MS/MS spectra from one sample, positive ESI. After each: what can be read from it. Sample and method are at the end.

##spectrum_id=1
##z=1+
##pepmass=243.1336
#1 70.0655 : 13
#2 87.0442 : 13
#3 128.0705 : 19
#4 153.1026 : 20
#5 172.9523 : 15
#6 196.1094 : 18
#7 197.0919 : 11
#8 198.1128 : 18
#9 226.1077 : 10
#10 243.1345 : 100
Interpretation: Best ion formula, uncertain: C11H19N2O4+. Confidence 0.68. Retention time: 19 s.
Peak formulas, by exact mass: 70.0655 C4H8N+ (loss of C7H11NO4); 87.0442 C4H7O2+ (loss of C7H12N2O2); 128.0705 C6H10NO2+ (loss of C5H9NO2); 153.1026 C8H13N2O+ (loss of C3H6O3); 197.0919 C9H13N2O3+ (loss of C2H6O); 198.1128 C10H16NO3+ (loss of CH3NO); 226.1077 C11H16NO4+ (loss of NH3); 243.1345 C11H19N2O4+ (precursor)

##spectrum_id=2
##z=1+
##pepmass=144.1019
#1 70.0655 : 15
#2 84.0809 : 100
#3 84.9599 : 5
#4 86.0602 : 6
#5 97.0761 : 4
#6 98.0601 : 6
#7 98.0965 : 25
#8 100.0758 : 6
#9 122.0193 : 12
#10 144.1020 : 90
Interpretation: Composition C7H14NO2+; not identified further. Confidence 1.00. Retention time: 18 s.
Peak formulas, by exact mass: 70.0655 C4H8N+ (loss of C3H6O2); 84.0809 C5H10N+ (loss of C2H4O2); 86.0602 C4H8NO+ (loss of C3H6O); 98.0601 C5H8NO+ (loss of C2H6O); 98.0965 C6H12N+ (loss of CH2O2); 100.0758 C5H10NO+ (loss of C2H4O); 144.1020 C7H14NO2+ (precursor)

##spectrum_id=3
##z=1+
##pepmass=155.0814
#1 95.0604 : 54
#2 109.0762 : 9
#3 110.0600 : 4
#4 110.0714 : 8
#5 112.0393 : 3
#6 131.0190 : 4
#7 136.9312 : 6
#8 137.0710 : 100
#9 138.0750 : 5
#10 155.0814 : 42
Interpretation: Ion C7H11N2O2+, likely [M+H]+ of C7H10N2O2; structure open. Confidence 0.97. Retention time: 20 s.
Peak formulas, by exact mass: 95.0604 C5H7N2+ (loss of C2H4O2); 109.0762 C6H9N2+ (loss of CH2O2); 137.0710 C7H9N2O+ (loss of H2O); 155.0814 C7H11N2O2+ (precursor)
Structure candidates for C7H10N2O2 [M+H]+, most likely first: 0.13 3-(1-methylimidazol-4-yl)propanoic acid, Cn1cnc(CCC(=O)O)c1; 0.87 not listed

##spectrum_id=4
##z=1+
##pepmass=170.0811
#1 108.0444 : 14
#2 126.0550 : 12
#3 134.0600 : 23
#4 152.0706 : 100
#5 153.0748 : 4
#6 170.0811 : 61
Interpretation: Composition C8H12NO3+; not identified further. Likely class: Pyridines and derivatives. Confidence 1.00. Retention time: 17 s.
Peak formulas, by exact mass: 108.0444 C6H6NO+ (loss of C2H6O2); 126.0550 C6H8NO2+ (loss of C2H4O); 134.0600 C8H8NO+ (loss of 2 H2O); 152.0706 C8H10NO2+ (loss of H2O); 170.0811 C8H12NO3+ (precursor)

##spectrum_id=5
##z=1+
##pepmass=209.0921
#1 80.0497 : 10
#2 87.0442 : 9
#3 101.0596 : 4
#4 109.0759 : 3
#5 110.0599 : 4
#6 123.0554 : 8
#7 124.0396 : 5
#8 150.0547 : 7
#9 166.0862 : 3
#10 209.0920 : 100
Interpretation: Composition C10H13N2O3+; not identified further. Confidence 0.99. Retention time: 18 s.
Peak formulas, by exact mass: 80.0497 C5H6N+ (loss of C5H7NO3); 87.0442 C4H7O2+ (loss of C6H6N2O); 101.0596 C5H9O2+ (loss of C5H4N2O); 109.0759 C6H9N2+ (loss of C4H4O3); 110.0599 C6H8NO+ (loss of C4H5NO2); 123.0554 C6H7N2O+ (loss of C4H6O2); 124.0396 C6H6NO2+ (loss of C4H7NO); 150.0547 C8H8NO2+ (loss of C2H5NO); 166.0862 C9H12NO2+ (loss of HNCO); 209.0920 C10H13N2O3+ (precursor)

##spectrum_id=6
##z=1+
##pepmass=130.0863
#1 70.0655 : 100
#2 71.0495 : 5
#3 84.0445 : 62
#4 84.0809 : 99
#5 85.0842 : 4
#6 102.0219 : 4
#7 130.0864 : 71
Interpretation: Composition C6H12NO2+; not identified further. Likely class: Carboxylic acids and derivatives. Confidence 1.00. Retention time: 18 s.
Peak formulas, by exact mass: 70.0655 C4H8N+ (loss of C2H4O2); 71.0495 C4H7O+ (loss of C2H5NO); 84.0445 C4H6NO+ (loss of C2H6O); 84.0809 C5H10N+ (loss of CH2O2); 130.0864 C6H12NO2+ (precursor)

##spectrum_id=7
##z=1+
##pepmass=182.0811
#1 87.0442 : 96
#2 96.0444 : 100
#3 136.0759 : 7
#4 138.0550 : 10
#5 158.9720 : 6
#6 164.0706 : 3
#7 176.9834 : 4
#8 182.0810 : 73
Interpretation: Composition C9H12NO3+; not identified further. Confidence 1.00. Retention time: 19 s.
Peak formulas, by exact mass: 87.0442 C4H7O2+ (loss of C5H5NO); 96.0444 C5H6NO+ (loss of C4H6O2); 136.0759 C8H10NO+ (loss of CH2O2); 138.0550 C7H8NO2+ (loss of C2H4O); 182.0810 C9H12NO3+ (precursor)

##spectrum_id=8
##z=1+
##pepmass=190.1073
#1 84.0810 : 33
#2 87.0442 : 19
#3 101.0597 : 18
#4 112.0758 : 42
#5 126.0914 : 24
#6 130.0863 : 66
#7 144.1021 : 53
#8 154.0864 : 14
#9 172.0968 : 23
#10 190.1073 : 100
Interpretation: Composition C8H16NO4+; not identified further. Likely class: Carboxylic acids and derivatives. Confidence 1.00. Retention time: 19 s.
Peak formulas, by exact mass: 84.0810 C5H10N+ (loss of C3H6O4); 87.0442 C4H7O2+ (loss of C4H9NO2); 101.0597 C5H9O2+ (loss of C3H7NO2); 112.0758 C6H10NO+ (loss of C2H6O3); 126.0914 C7H12NO+ (loss of CH2O2 + H2O); 130.0863 C6H12NO2+ (loss of C2H4O2); 144.1021 C7H14NO2+ (loss of CH2O2); 154.0864 C8H12NO2+ (loss of 2 H2O); 172.0968 C8H14NO3+ (loss of H2O); 190.1073 C8H16NO4+ (precursor)

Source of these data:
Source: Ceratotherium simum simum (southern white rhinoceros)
MS platform: Q Exactive
Method: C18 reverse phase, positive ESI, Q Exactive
Material: feces
Health: healthy
Setting: zoo
Latitude and longitude as deposited: 32.88 N, 117.23 W
Extract: methanol-water (1:1)
Sex: female
Data set: SD Zoo - Rhino fecal samples 2019
Tags: Rhino, fecal
